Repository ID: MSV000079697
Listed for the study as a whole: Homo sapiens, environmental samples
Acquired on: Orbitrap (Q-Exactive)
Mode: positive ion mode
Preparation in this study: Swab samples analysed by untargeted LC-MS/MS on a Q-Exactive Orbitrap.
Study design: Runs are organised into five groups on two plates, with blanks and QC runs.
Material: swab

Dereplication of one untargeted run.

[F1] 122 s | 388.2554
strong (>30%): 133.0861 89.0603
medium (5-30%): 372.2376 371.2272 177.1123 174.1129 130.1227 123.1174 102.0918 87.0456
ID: Composition C16H38NO9+; not identified further. Class: Organooxygen compounds.
Peak assignments: 89.0603: C4H9O2+; 133.0861: C6H13O3+; 174.1129: C8H16NO3+; 177.1123: C8H17O4+; 371.2272: C16H35O9+

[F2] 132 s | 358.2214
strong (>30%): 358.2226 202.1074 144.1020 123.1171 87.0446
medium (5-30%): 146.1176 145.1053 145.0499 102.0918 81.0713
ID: Composition C18H32NO6+; not identified further.
Peak assignments: 87.0446: C4H7O2+; 102.0918: C5H12NO+; 144.1020: C7H14NO2+; 145.0499: C6H9O4+; 146.1176: C7H16NO2+; 202.1074: C9H16NO4+; 358.2226: precursor

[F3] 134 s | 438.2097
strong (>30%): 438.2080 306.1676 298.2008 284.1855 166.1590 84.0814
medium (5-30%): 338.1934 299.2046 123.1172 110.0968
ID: Ion C20H33NNaO8+, likely [M+Na]+ of C20H33NO8; structure open.
Peak assignments: 84.0814: C5H10N+; 110.0968: C7H12N+; 166.1590: C11H20N+; 284.1855: C15H26NO4+; 306.1676: C15H25NNaO4+; 338.1934: C16H29NNaO5+; 438.2080: precursor

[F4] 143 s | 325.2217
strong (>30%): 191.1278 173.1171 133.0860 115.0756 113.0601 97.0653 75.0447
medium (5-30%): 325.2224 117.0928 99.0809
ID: Ion C15H33O7+, likely [M+H]+ of C15H32O7; structure open. Class: Organooxygen compounds.
Chance of each structure for C15H32O7 [M+H]+: CC(O)COCC(COCC(C)OCC(C)O)OCC(C)O: 0.10; other: 0.90
Peak assignments: 75.0447: C3H7O2+; 97.0653: C6H9O+; 99.0809: C6H11O+; 113.0601: C6H9O2+; 115.0756: C6H11O2+; 133.0860: C6H13O3+; 173.1171: C9H17O3+; 191.1278: C9H19O4+; 325.2224: precursor

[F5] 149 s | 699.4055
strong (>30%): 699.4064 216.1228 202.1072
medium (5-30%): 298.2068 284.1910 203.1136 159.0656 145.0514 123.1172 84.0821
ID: Unknown.

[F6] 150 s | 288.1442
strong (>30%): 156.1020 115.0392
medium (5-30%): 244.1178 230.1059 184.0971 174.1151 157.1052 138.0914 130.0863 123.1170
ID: Composition C13H22NO6+; not identified further.
Peak assignments: 115.0392: C5H7O3+; 130.0863: C6H12NO2+; 138.0914: C8H12NO+; 156.1020: C8H14NO2+; 184.0971: C9H14NO3+; 244.1178: C11H18NO5+

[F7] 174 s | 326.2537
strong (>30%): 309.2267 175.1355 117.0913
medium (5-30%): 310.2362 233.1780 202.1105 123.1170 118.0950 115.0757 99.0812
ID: Composition C15H36NO6+; not identified further. Class: Organooxygen compounds.
Peak assignments: 99.0812: C6H11O+; 115.0757: C6H11O2+; 117.0913: C6H13O2+; 175.1355: C12H17N+•; 309.2267: C15H33O6+

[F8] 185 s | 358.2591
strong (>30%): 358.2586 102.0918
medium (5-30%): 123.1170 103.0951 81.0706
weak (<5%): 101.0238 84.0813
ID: Best ion formula, uncertain: C19H36NO5+.
Chance of each structure for C19H35NO5 [M+H]+: CCCCOC(=O)CCC(=O)OC1CC(C)(C)N(CCO)C(C)(C)C1 (in silico): 0.12; other: 0.88
Peak assignments: 81.0706: C6H9+; 84.0813: C5H10N+; 101.0238: C4H5O3+; 102.0918: C5H12NO+; 358.2586: precursor

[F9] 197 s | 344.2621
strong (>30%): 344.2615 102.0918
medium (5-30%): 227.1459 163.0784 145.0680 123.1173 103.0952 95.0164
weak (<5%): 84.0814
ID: C19H38NO2S+ fits the precursor and fragments; [M+H]+ of C19H37NO2S. Structure not assigned.
Peak assignments: 84.0814: C5H10N+; 95.0164: C2H7O2S+; 102.0918: C5H12NO+; 145.0680: C7H13OS+; 163.0784: C7H15O2S+; 227.1459: C13H23OS+; 344.2615: precursor

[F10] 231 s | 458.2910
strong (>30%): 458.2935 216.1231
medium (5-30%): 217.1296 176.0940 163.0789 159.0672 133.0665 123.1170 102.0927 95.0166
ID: No confident match or formula.

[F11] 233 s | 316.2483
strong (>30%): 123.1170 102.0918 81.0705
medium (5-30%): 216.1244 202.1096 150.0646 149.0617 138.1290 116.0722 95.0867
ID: Composition C17H34NO4+; not identified further.
Peak assignments: 81.0705: C6H9+; 95.0867: C7H11+; 216.1244: C10H18NO4+

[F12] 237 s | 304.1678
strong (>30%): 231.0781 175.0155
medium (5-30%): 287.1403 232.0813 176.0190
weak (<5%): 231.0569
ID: Ion C14H27NO4P+, likely [M+NH4]+ of C14H23O4P; structure open.
Chance of each structure for C14H23O4P [M+NH4]+: dibutyl phenyl phosphate, CCCCOP(=O)(OCCCC)Oc1ccccc1: 0.10; (2,4-ditert-butylphenyl) dihydrogen phosphate, CC(C)(C)c1ccc(OP(=O)(O)O)c(C(C)(C)C)c1: 0.09; (3,5-ditert-butylphenyl) dihydrogen phosphate, CC(C)(C)c1cc(OP(=O)(O)O)cc(C(C)(C)C)c1: 0.05; other: 0.76
Peak assignments: 175.0155: C6H8O4P+; 231.0781: C10H16O4P+; 287.1403: C14H24O4P+

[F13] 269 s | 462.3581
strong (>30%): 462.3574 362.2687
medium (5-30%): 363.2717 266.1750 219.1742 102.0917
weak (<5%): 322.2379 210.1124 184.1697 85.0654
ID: Ion C28H48NO4+, likely [M+H]+ of C28H47NO4; structure open.
Chance of each structure for C28H47NO4 [M+H]+: CC(C)(C)c1cc(CCC(=O)OCCN2C(C)(C)CC(O)CC2(C)C)cc(C(C)(C)C)c1O (in silico): 0.18; CC(C)(C)c1cc(CCC(=O)OC2CC(C)(C)N(CCO)C(C)(C)C2)cc(C(C)(C)C)c1O: 0.06; CCCCc1cc(CCC(=O)OCCN2C(C)(C)CC(O)CC2(C)C)cc(CCCC)c1O: 0.05; other: 0.71
Peak assignments: 85.0654: C5H9O+; 102.0917: C5H12NO+; 184.1697: C11H22NO+; 210.1124: C11H16NO3+; 219.1742: C15H23O+; 266.1750: C15H24NO3+; 322.2379: C19H32NO3+; 362.2687: C22H36NO3+; 462.3574: precursor

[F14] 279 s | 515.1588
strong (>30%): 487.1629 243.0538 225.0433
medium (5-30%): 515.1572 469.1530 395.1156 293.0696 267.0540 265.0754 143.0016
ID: No confident match or formula.

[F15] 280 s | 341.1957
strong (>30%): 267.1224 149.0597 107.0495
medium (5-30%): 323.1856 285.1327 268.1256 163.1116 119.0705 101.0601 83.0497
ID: Composition C18H29O6+; not identified further. Class: Benzene and substituted derivatives.
Peak assignments: 83.0497: C5H7O+; 101.0601: C5H9O2+; 107.0495: C7H7O+; 119.0705: C5H11O3+; 149.0597: C9H9O2+; 163.1116: C11H15O+; 267.1224: C14H19O5+; 285.1327: C14H21O6+; 323.1856: C18H27O5+

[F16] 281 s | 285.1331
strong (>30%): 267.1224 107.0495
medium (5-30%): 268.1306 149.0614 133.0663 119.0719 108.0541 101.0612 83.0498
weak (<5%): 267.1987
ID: Ion C14H21O6+, likely [M+H]+ of C14H20O6; structure open. Class: Fatty Acyls.
Chance of each structure for C14H20O6 [M+H]+: O=C(CCc1ccc(O)cc1)OCC(CO)(CO)CO (in silico): 0.18; other: 0.82
Peak assignments: 83.0498: C5H7O+; 107.0495: C7H7O+; 267.1224: C14H19O5+; 268.1306: C14H20O5+•

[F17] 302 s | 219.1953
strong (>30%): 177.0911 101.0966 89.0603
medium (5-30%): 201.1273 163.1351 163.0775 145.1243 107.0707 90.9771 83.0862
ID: Ion C12H27O3+, likely [M+H]+ of C12H26O3; structure open. Class: Organooxygen compounds.
Chance of each structure for C12H26O3 [M+H]+: 1-[2-(2-butoxyethoxy)ethoxy]butane, CCCCOCCOCCOCCCC: 0.49; other: 0.51
Peak assignments: 83.0862: C6H11+; 101.0966: C6H13O+; 107.0707: C4H11O3+

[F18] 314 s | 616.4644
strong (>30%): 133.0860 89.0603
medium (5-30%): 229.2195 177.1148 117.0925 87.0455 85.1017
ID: Ion C30H66NO11+, likely [M+NH4]+ of C30H62O11; structure open. Class: Organooxygen compounds.
Chance of each structure for C30H62O11 [M+NH4]+: CCCCCCCCCCOCCOCCOCCOCCOCCOCCOCCOCCOCCOCCO: 0.46; other: 0.54
Peak assignments: 85.1017: C6H13+; 89.0603: C4H9O2+; 133.0860: C6H13O3+; 177.1148: C11H15NO+•

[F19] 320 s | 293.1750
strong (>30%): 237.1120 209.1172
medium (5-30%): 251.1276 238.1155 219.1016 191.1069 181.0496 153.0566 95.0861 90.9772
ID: Level 3: C16H22N4 | [M+Na]+ | Pirogliride or isomer | CN1CCCC1=NC(=Nc1ccccc1)N1CCCC1.
Peak assignments: 181.0496: C8H6N4Na+; 209.1172: C13H16NNa+•; 219.1016: C14H14NNa+•; 237.1120: C12H14N4Na+; 251.1276: C13H16N4Na+

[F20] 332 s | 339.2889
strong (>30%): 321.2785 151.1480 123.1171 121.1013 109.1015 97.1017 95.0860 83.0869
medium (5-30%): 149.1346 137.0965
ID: Composition C21H39O3+; not identified further.
Peak assignments: 95.0860: C7H11+; 97.1017: C7H13+; 109.1015: C8H13+; 121.1013: C9H13+; 137.0965: C9H13O+; 151.1480: C11H19+; 321.2785: C21H37O2+
